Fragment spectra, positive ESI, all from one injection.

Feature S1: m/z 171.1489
55.0549 | 50 [C4H7+ (loss of C5H12N2O)] / 70.0656 | 19 /
72.0450 | 592 [C3H6NO+ (loss of C6H13N)] / 83.0861 | 156 [C6H11+ (loss of C3H8N2O)] /
84.0810 | 12 / 89.0714 | 823 [C3H9N2O+ (loss of C6H10)] /
110.0963 | 9 / 111.0918 | 140 [C6H11N2+ (loss of C3H8O)] /
112.0949 | 10 / 148.9767 | 15 /
171.1488 | 999 [C9H19N2O+ (precursor)]
Which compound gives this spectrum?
Ion C9H19N2O+, likely [M+H]+ of C9H18N2O; structure open. Confidence 0.92. Observed at 5.2 min.
Possible structures for C9H18N2O [M+H]+ (probability): 3-Cyclohexyl-1,1-dimethylurea, CN(C)C(=O)NC1CCCCC1: 28% | something else: 72%

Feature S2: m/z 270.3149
55.0550 | 6 / 57.0706 | 245 [C4H9+] /
69.0705 | 6 / 71.0861 | 236 [C5H11+ (loss of C13H29N)] /
76.0763 | 62 / 83.0858 | 5 /
85.1016 | 141 [C6H13+ (loss of C12H27N)] / 95.0858 | 17 /
97.1018 | 7 / 226.2522 | 25 /
227.2552 | 7 / 270.3148 | 999 [C18H40N+ (precursor)]
Identity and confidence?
Ion formula C18H40N+; adduct and structure open. Class: Organonitrogen compounds. Confidence 1.00. Observed at 5.2 min.

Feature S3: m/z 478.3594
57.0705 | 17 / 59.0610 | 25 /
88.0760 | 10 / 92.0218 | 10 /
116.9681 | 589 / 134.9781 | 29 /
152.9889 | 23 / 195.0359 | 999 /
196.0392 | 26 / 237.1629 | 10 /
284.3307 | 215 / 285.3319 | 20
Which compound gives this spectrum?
Unassigned. Observed at 5.3 min.

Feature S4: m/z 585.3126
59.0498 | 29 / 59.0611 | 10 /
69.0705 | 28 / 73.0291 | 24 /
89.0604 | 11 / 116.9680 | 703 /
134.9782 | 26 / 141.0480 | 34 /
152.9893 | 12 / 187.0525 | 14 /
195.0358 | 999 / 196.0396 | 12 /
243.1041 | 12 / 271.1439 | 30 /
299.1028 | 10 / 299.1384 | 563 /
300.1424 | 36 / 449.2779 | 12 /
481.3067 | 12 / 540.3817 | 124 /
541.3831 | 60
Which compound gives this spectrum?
Unassigned. Observed at 5.3 min.

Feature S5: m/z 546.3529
57.0705 | 18 / 60.0813 | 13 /
67.0547 | 13 / 71.0861 | 24 /
80.0574 | 14 / 81.0701 | 22 [C6H9+] /
86.0969 | 220 [C5H12N+] / 92.0212 | 48 /
95.0860 | 20 [C7H11+] / 100.1124 | 78 /
104.1073 | 999 [C5H14NO+] / 116.9682 | 128 /
146.9815 | 218 [C2H5NaO4P+] / 195.0360 | 174 /
228.0976 | 15 / 341.3051 | 77 [C21H41O3+] /
347.3967 | 15 / 398.3745 | 16 /
487.2787 | 537 / 488.2804 | 36 /
509.3541 | 28 / 546.3504 | 653 [C26H54NNaO7P+ (precursor)]
What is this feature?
C26H54NO7P, seen as [M+Na]+: LPC 18:0. (lysophosphatidylcholine). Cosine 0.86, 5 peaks. Observed at 5.3 min.

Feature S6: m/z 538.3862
57.0705 | 25 / 59.0611 | 78 /
60.0815 | 69 [C3H10N+] / 69.0703 | 25 /
71.0862 | 30 / 73.0288 | 22 /
81.0703 | 28 / 83.0861 | 21 /
86.0968 | 332 [C5H12N+] / 89.0603 | 25 /
95.0858 | 80 [C7H11+] / 100.1124 | 21 /
104.1073 | 433 [C5H14NO+] / 109.1013 | 32 /
116.9680 | 154 / 124.9998 | 92 [C2H6O4P+] /
139.0155 | 73 [C3H8O4P+] / 184.0730 | 999 [C5H15NO4P+] /
195.0359 | 180 / 198.0888 | 217 [C6H17NO4P+] /
520.3787 | 23 / 538.3839 | 371 [C27H57NO7P+ (precursor)]
Which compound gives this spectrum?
LPC 19:0, C27H56NO7P, [M+H]+; lysophosphatidylcholine by its class-specific fragments. Observed at 5.3 min.

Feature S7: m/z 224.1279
58.0659 | 126 [C3H8N+ (loss of C9H10O3)] / 60.0814 | 39 [C3H10N+ (loss of C9H8O3)] /
67.0547 | 33 [C5H7+ (loss of C7H11NO3)] / 73.0289 | 17 /
79.0546 | 149 [C6H7+ (loss of C6H11NO3)] / 83.0854 | 18 /
91.0546 | 69 [C7H7+ (loss of C5H11NO3)] / 92.0189 | 66 /
92.0249 | 59 [C6H4O+•] / 93.0702 | 551 [C7H9+ (loss of C5H9NO3)] /
95.0493 | 26 [C6H7O+ (loss of C6H11NO2)] / 95.0857 | 33 [C7H11+ (loss of C5H7NO3)] /
98.9843 | 68 / 107.0857 | 32 [C8H11+ (loss of C4H7NO3)] /
109.1012 | 23 [C8H13+ (loss of C4H5NO3)] / 116.9678 | 25 /
121.0647 | 267 [C8H9O+ (loss of C4H9NO2)] / 121.1012 | 34 [C9H13+ (loss of C3H5NO3)] /
149.0948 | 23 / 163.1477 | 44 /
165.0542 | 443 [C9H9O3+ (loss of C3H9N)] / 224.1275 | 999 [C12H18NO3+ (precursor)]
What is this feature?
Ion formula C12H18NO3+; adduct and structure open. Confidence 1.00. Observed at 5.3 min.
Possible structures for C12H18NO3 [M]+ (probability): tyrosine betaine, C[N+](C)(C)C(Cc1ccc(O)cc1)C(=O)O: 10% | C[N+](C)(C)CC(OC(=O)O)c1ccccc1 (in silico): 5% | something else: 85%

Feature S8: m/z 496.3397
57.0706 | 62 [C4H9+] / 59.0610 | 23 /
60.0814 | 49 [C3H10N+] / 71.0860 | 76 [C5H11+] /
73.0290 | 27 / 81.0703 | 26 /
83.0861 | 15 / 85.1018 | 22 /
86.0968 | 251 [C5H12N+] / 89.0602 | 28 /
92.0210 | 20 / 95.0860 | 28 /
97.1016 | 19 / 101.0601 | 18 /
104.1073 | 754 [C5H14NO+] / 109.1011 | 18 /
124.9997 | 97 [C2H6O4P+] / 133.0862 | 19 /
184.0730 | 999 [C5H15NO4P+] / 461.3583 | 22 /
478.3253 | 29 / 496.3344 | 427
Identity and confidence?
LPC 16:0, C24H50NO7P, [M+H]+; lysophosphatidylcholine by its class-specific fragments. Observed at 5.3 min.

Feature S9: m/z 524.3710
57.0707 | 15 / 59.0611 | 18 /
60.0815 | 78 [C3H10N+] / 71.0736 | 15 /
71.0862 | 20 / 72.0814 | 24 /
86.0969 | 269 [C5H12N+] / 95.0857 | 15 /
104.1073 | 756 [C5H14NO+] / 105.1107 | 12 /
124.9998 | 117 [C2H6O4P+] / 184.0730 | 999 [C5H15NO4P+] /
185.0768 | 23 / 341.3031 | 25 /
506.3600 | 55 [C26H53NO6P+ (loss of H2O)] / 524.3701 | 442 [C26H55NO7P+ (precursor)]
Identity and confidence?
lysophosphatidylcholine; LPC 18:0; C26H54NO7P; [M+H]+. Observed at 5.4 min.

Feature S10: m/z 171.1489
55.0549 | 41 [C4H7+ (loss of C5H12N2O)] / 67.0548 | 8 /
68.0500 | 13 / 70.0657 | 42 [C4H8N+ (loss of C5H11NO)] /
72.0450 | 556 [C3H6NO+ (loss of C6H13N)] / 83.0860 | 161 [C6H11+ (loss of C3H8N2O)] /
89.0714 | 733 [C3H9N2O+ (loss of C6H10)] / 90.0747 | 10 /
92.0176 | 14 / 92.0231 | 44 /
109.1014 | 16 / 111.0918 | 153 [C6H11N2+ (loss of C3H8O)] /
112.1119 | 9 / 171.1488 | 999 [C9H19N2O+ (precursor)]
What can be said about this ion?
Ion C9H19N2O+, likely [M+H]+ of C9H18N2O; structure open. Confidence 0.92. Observed at 5.4 min.
Possible structures for C9H18N2O [M+H]+ (probability): 3-Cyclohexyl-1,1-dimethylurea, CN(C)C(=O)NC1CCCCC1: 28% | something else: 72%

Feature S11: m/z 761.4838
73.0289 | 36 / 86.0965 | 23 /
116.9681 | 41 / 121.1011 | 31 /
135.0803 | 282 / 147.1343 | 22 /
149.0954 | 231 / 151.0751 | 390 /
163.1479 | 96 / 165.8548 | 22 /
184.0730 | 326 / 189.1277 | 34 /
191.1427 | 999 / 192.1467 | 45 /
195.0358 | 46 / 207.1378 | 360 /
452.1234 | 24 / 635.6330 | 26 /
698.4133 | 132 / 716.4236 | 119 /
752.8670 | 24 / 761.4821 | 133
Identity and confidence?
Not annotated. Observed at 5.4 min.

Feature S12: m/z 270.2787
55.0550 | 18 [C4H7+] / 57.0707 | 201 [C4H9+] /
58.0659 | 26 [C3H8N+] / 59.0736 | 23 /
60.0452 | 17 [C2H6NO+] / 67.0547 | 21 [C5H7+] /
69.0705 | 72 [C5H9+] / 71.0862 | 228 [C5H11+ (loss of C12H25NO)] /
76.0762 | 404 [C3H10NO+ (loss of C14H26)] / 81.0703 | 40 [C6H9+ (loss of C11H27NO)] /
83.0859 | 31 [C6H11+ (loss of C11H25NO)] / 85.1017 | 129 [C6H13+ (loss of C11H23NO)] /
88.0762 | 17 [C4H10NO+ (loss of C13H26)] / 95.0858 | 28 [C7H11+ (loss of C10H25NO)] /
97.1015 | 31 [C7H13+ (loss of C10H23NO)] / 102.0920 | 24 [C5H12NO+ (loss of C12H24)] /
109.1010 | 20 [C8H13+ (loss of C9H23NO)] / 123.1165 | 18 [C9H15+ (loss of C8H21NO)] /
210.1873 | 19 / 226.2526 | 104 [C15H32N+ (loss of C2H4O)] /
227.2565 | 24 / 270.2787 | 999 [C17H36NO+ (precursor)]
Best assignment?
Ion formula C17H36NO+; adduct and structure open. Confidence 0.94. Observed at 5.5 min.

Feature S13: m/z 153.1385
68.0502 | 16 [C4H6N+ (loss of C5H11N)] / 70.0658 | 11 [C4H8N+ (loss of C5H9N)] /
92.9320 | 45 / 93.0702 | 6 [C7H9+ (loss of C2H8N2)] /
98.0966 | 28 [C6H12N+ (loss of C3H5N)] / 111.0918 | 104 [C6H11N2+ (loss of C3H6)] /
112.0954 | 9 / 116.9682 | 101 /
124.0995 | 11 / 135.0809 | 5 /
153.1384 | 999 [C9H17N2+ (precursor)]
What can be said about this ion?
Ion formula C9H17N2+; adduct and structure open. Confidence 0.99. Observed at 5.5 min.

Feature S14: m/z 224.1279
58.0657 | 96 [C3H8N+ (loss of C9H10O3)] / 60.0814 | 35 [C3H10N+ (loss of C9H8O3)] /
67.0549 | 18 [C5H7+ (loss of C7H11NO3)] / 79.0548 | 140 [C6H7+ (loss of C6H11NO3)] /
89.0602 | 15 / 91.0544 | 37 [C7H7+ (loss of C5H11NO3)] /
92.0190 | 22 / 92.0240 | 44 /
92.0576 | 16 / 93.0703 | 437 [C7H9+ (loss of C5H9NO3)] /
95.0858 | 27 [C7H11+ (loss of C5H7NO3)] / 98.9844 | 62 /
102.0155 | 15 / 107.0859 | 35 [C8H11+ (loss of C4H7NO3)] /
109.1009 | 27 [C8H13+ (loss of C4H5NO3)] / 119.0490 | 17 /
121.0649 | 168 [C8H9O+ (loss of C4H9NO2)] / 121.1012 | 23 [C9H13+ (loss of C3H5NO3)] /
149.0957 | 17 / 163.1477 | 27 /
165.0543 | 420 [C9H9O3+ (loss of C3H9N)] / 224.1274 | 999 [C12H18NO3+ (precursor)]
What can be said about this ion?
Ion formula C12H18NO3+; adduct and structure open. Confidence 1.00. Observed at 5.5 min.
Possible structures for C12H18NO3 [M]+ (probability): tyrosine betaine, C[N+](C)(C)C(Cc1ccc(O)cc1)C(=O)O: 10% | C[N+](C)(C)CC(OC(=O)O)c1ccccc1 (in silico): 5% | something else: 85%

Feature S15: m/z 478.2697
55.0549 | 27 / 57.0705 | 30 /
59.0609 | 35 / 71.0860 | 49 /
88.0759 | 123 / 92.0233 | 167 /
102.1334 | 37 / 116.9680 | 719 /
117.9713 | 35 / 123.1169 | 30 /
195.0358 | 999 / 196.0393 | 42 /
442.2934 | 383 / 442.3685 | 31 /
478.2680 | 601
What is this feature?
Unassigned. Observed at 5.5 min.

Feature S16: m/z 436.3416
57.0706 | 103 [C4H9+] / 69.0704 | 17 /
71.0861 | 165 [C5H11+] / 73.0290 | 32 /
81.0704 | 19 / 89.0601 | 35 /
92.0204 | 20 / 95.0858 | 33 /
104.0707 | 46 / 110.0715 | 15 /
113.1327 | 15 / 137.0453 | 11 /
146.0921 | 70 / 149.0231 | 999 [C8H5O3+] /
149.0596 | 15 / 150.0269 | 17 /
167.0336 | 181 [C8H7O4+] / 279.1585 | 49 /
376.2608 | 14 / 391.2858 | 16 /
391.3395 | 20
Identity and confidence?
Ion C26H46NO4+, likely [M+NH4]+ of C26H42O4; structure open. Class: Benzene and substituted derivatives. Confidence 0.91. Observed at 5.5 min.
Possible structures for C26H42O4 [M+NH4]+ (probability): Dinonyl phthalate, CCCCCCCCCOC(=O)c1ccccc1C(=O)OCCCCCCCCC: 11% | Octyl decyl phthalate, CCCCCCCCCCOC(=O)c1ccccc1C(=O)OCCCCCCCC: 5% | 1-O-heptyl 2-O-undecyl benzene-1,2-dicarboxylate, CCCCCCCCCCCOC(=O)c1ccccc1C(=O)OCCCCCCC: 4% | bis(2-ethylheptyl) benzene-1,2-dicarboxylate, CCCCCC(CC)COC(=O)c1ccccc1C(=O)OCC(CC)CCCCC: 3% | something else: 77%

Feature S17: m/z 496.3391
57.0705 | 73 [C4H9+] / 59.0611 | 28 /
60.0813 | 78 [C3H10N+] / 67.0547 | 28 /
69.0703 | 34 / 71.0861 | 98 [C5H11+] /
73.0290 | 60 [C3H5O2+] / 81.0703 | 76 [C6H9+] /
85.1015 | 34 / 86.0969 | 212 [C5H12N+] /
89.0600 | 71 / 95.0859 | 63 [C7H11+] /
104.1072 | 718 [C5H14NO+] / 107.0861 | 27 /
109.1015 | 37 / 124.9999 | 101 [C2H6O4P+] /
184.0730 | 999 [C5H15NO4P+] / 283.2629 | 63 [C18H35O2+] /
284.2663 | 152 / 429.3331 | 28 /
478.3257 | 60 / 496.3362 | 440 [C24H51NO7P+ (precursor)]
Annotation?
Level 3: LPC 16:0 | C24H50NO7P | [M+H]+. Observed at 5.5 min.

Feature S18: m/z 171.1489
55.0550 | 36 [C4H7+ (loss of C5H12N2O)] / 67.0548 | 10 /
68.0499 | 12 / 70.0657 | 37 [C4H8N+ (loss of C5H11NO)] /
72.0450 | 496 [C3H6NO+ (loss of C6H13N)] / 83.0860 | 152 [C6H11+ (loss of C3H8N2O)] /
86.0967 | 9 / 89.0714 | 708 [C3H9N2O+ (loss of C6H10)] /
90.0745 | 10 / 109.1014 | 15 /
111.0917 | 127 [C6H11N2+ (loss of C3H8O)] / 112.0952 | 10 /
112.1122 | 10 / 148.9769 | 8 /
162.0930 | 7 / 171.1488 | 999 [C9H19N2O+ (precursor)]
Which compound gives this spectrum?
Ion C9H19N2O+, likely [M+H]+ of C9H18N2O; structure open. Confidence 0.92. Observed at 5.6 min.
Possible structures for C9H18N2O [M+H]+ (probability): 3-Cyclohexyl-1,1-dimethylurea, CN(C)C(=O)NC1CCCCC1: 28% | something else: 72%

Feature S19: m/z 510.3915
57.0706 | 35 [C4H9+] / 59.0612 | 24 /
60.0815 | 67 [C3H10N+] / 71.0735 | 14 /
71.0862 | 39 [C5H11+] / 73.0288 | 14 /
85.1016 | 21 [C6H13+] / 86.0969 | 174 [C5H12N+] /
89.0601 | 16 / 92.0231 | 10 /
102.0554 | 13 / 104.1072 | 999 [C5H14NO+] /
105.1105 | 21 / 124.9997 | 113 [C2H6O4P+] /
184.0731 | 187 [C5H15NO4P+] / 469.3274 | 13 /
510.3913 | 398 [C26H57NO6P+ (precursor)]
What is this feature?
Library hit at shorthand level: LPC O-18:0 | C26H56NO6P | [M+H]+. Class: ether lysophosphatidylcholine. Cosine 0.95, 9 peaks. Observed at 5.6 min.

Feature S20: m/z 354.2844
55.0549 | 18 / 57.0706 | 115 [C4H9+] /
59.0499 | 232 [C3H7O+] / 69.0705 | 32 /
70.0656 | 16 / 71.0861 | 38 /
81.0703 | 32 / 83.0860 | 57 [C6H11+] /
87.0445 | 113 [C4H7O2+] / 92.0238 | 49 /
95.0857 | 17 / 97.1013 | 14 /
101.0965 | 36 / 103.0756 | 999 [C5H11O2+] /
109.1015 | 31 / 116.0704 | 29 /
123.1164 | 16 / 130.1592 | 82 /
163.1325 | 33 / 175.1329 | 77 [C9H19O3+ (loss of C8H21NO3)] /
256.2989 | 47 / 336.3255 | 13
Identity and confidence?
Ion C17H40NO6+, likely [M+NH4]+ of C17H36O6; structure open. Class: Organooxygen compounds. Confidence 0.93. Observed at 5.6 min.
Possible structures for C17H36O6 [M+NH4]+ (probability): CCCCOCCOCCOCOCCOCCOCCCC: 41% | something else: 59%

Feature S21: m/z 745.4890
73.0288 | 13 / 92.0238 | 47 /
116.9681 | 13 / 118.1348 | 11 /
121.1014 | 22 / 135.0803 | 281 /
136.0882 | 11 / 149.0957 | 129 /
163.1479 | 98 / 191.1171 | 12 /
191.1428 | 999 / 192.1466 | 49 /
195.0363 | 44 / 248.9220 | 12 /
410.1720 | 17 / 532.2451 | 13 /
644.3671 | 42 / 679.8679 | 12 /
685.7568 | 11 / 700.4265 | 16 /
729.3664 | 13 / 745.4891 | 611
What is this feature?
No confident match or formula. Observed at 5.6 min.

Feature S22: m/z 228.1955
55.0550 | 106 [C4H7+ (loss of C9H19NO2)] / 67.0549 | 334 [C5H7+ (loss of C8H19NO2)] /
69.0705 | 210 [C5H9+ (loss of C8H17NO2)] / 81.0704 | 456 [C6H9+ (loss of C7H17NO2)] /
83.0860 | 382 [C6H11+ (loss of C7H15NO2)] / 93.0703 | 111 [C7H9+ (loss of C6H17NO2)] /
95.0859 | 999 [C7H11+ (loss of C6H15NO2)] / 97.0651 | 70 [C6H9O+ (loss of C7H17NO)] /
97.1016 | 263 [C7H13+ (loss of C6H13NO2)] / 109.1014 | 612 [C8H13+ (loss of C5H13NO2)] /
111.0806 | 86 [C7H11O+ (loss of C6H15NO)] / 119.0855 | 143 [C9H11+ (loss of C4H15NO2)] /
123.1169 | 82 [C9H15+ (loss of C4H11NO2)] / 133.1011 | 138 [C10H13+ (loss of C3H13NO2)] /
137.0960 | 72 / 147.1165 | 83 [C11H15+ (loss of C2H11NO2)] /
151.1478 | 87 [C11H19+ (loss of C2H7NO2)] / 175.1478 | 499 [C13H19+ (loss of 2 H2O + NH3)] /
193.1586 | 287 [C13H21O+ (loss of H2O + NH3)] / 210.1849 | 179 [C13H24NO+ (loss of H2O)] /
211.1689 | 83 [C13H23O2+ (loss of NH3)] / 228.1953 | 92 [C13H26NO2+ (precursor)]
What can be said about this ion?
Ion formula C13H26NO2+; adduct and structure open. Class: Fatty Acyls. Confidence 1.00. Observed at 5.7 min.

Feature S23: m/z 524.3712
57.0706 | 51 [C4H9+] / 59.0611 | 154 /
60.0815 | 83 [C3H10N+] / 67.0548 | 56 [C5H7+] /
69.0705 | 52 [C5H9+] / 71.0861 | 45 [C5H11+] /
81.0704 | 72 [C6H9+] / 83.0862 | 40 [C6H11+] /
86.0969 | 255 [C5H12N+] / 93.0703 | 39 /
95.0859 | 78 [C7H11+] / 97.1016 | 38 /
99.0444 | 42 [C5H7O2+] / 104.1072 | 775 [C5H14NO+] /
109.1014 | 41 [C8H13+] / 121.1007 | 36 /
124.9996 | 117 [C2H6O4P+] / 133.1006 | 36 /
184.0729 | 999 [C5H15NO4P+] / 489.3919 | 69 /
506.3565 | 55 / 524.3690 | 427 [C26H55NO7P+ (precursor)]
Best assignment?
lysophosphatidylcholine; LPC 18:0; C26H54NO7P; [M+H]+. Observed at 5.7 min.

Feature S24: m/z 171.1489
55.0549 | 41 [C4H7+ (loss of C5H12N2O)] / 58.0659 | 11 /
59.0608 | 13 / 66.0246 | 8 /
68.0502 | 34 [C4H6N+ (loss of C5H13NO)] / 69.0703 | 9 /
70.0656 | 61 [C4H8N+ (loss of C5H11NO)] / 72.0450 | 536 [C3H6NO+ (loss of C6H13N)] /
72.0813 | 10 / 73.0479 | 8 /
83.0859 | 180 [C6H11+ (loss of C3H8N2O)] / 88.9527 | 13 /
89.0714 | 683 [C3H9N2O+ (loss of C6H10)] / 90.0744 | 11 /
92.0200 | 11 / 109.1015 | 14 /
110.0966 | 10 / 111.0919 | 262 [C6H11N2+ (loss of C3H8O)] /
112.0756 | 11 / 112.0950 | 40 /
146.1523 | 10 / 171.1487 | 999 [C9H19N2O+ (precursor)]
Best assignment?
Ion C9H19N2O+, likely [M+H]+ of C9H18N2O; structure open. Confidence 0.91. Observed at 5.7 min.
Possible structures for C9H18N2O [M+H]+ (probability): 3-Cyclohexyl-1,1-dimethylurea, CN(C)C(=O)NC1CCCCC1: 28% | something else: 72%

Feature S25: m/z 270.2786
57.0706 | 175 [C4H9+] / 58.0659 | 103 [C3H8N+] /
59.0737 | 12 / 60.0451 | 56 [C2H6NO+] /
67.0549 | 12 / 69.0705 | 56 [C5H9+] /
71.0861 | 143 [C5H11+ (loss of C12H25NO)] / 76.0763 | 376 [C3H10NO+ (loss of C14H26)] /
81.0704 | 48 [C6H9+ (loss of C11H27NO)] / 83.0859 | 41 [C6H11+ (loss of C11H25NO)] /
85.1016 | 76 [C6H13+ (loss of C11H23NO)] / 88.0758 | 16 [C4H10NO+ (loss of C13H26)] /
92.0200 | 14 / 95.0860 | 57 [C7H11+ (loss of C10H25NO)] /
97.1014 | 26 [C7H13+ (loss of C10H23NO)] / 109.1015 | 21 [C8H13+ (loss of C9H23NO)] /
123.1170 | 13 / 155.1057 | 10 /
226.2529 | 164 [C15H32N+ (loss of C2H4O)] / 227.2554 | 23 /
255.9527 | 11 / 270.2787 | 999 [C17H36NO+ (precursor)]
What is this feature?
Ion formula C17H36NO+; adduct and structure open. Confidence 0.94. Observed at 5.8 min.

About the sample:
Species: Homo sapiens
Acquired on: Q-Exactive MS
Study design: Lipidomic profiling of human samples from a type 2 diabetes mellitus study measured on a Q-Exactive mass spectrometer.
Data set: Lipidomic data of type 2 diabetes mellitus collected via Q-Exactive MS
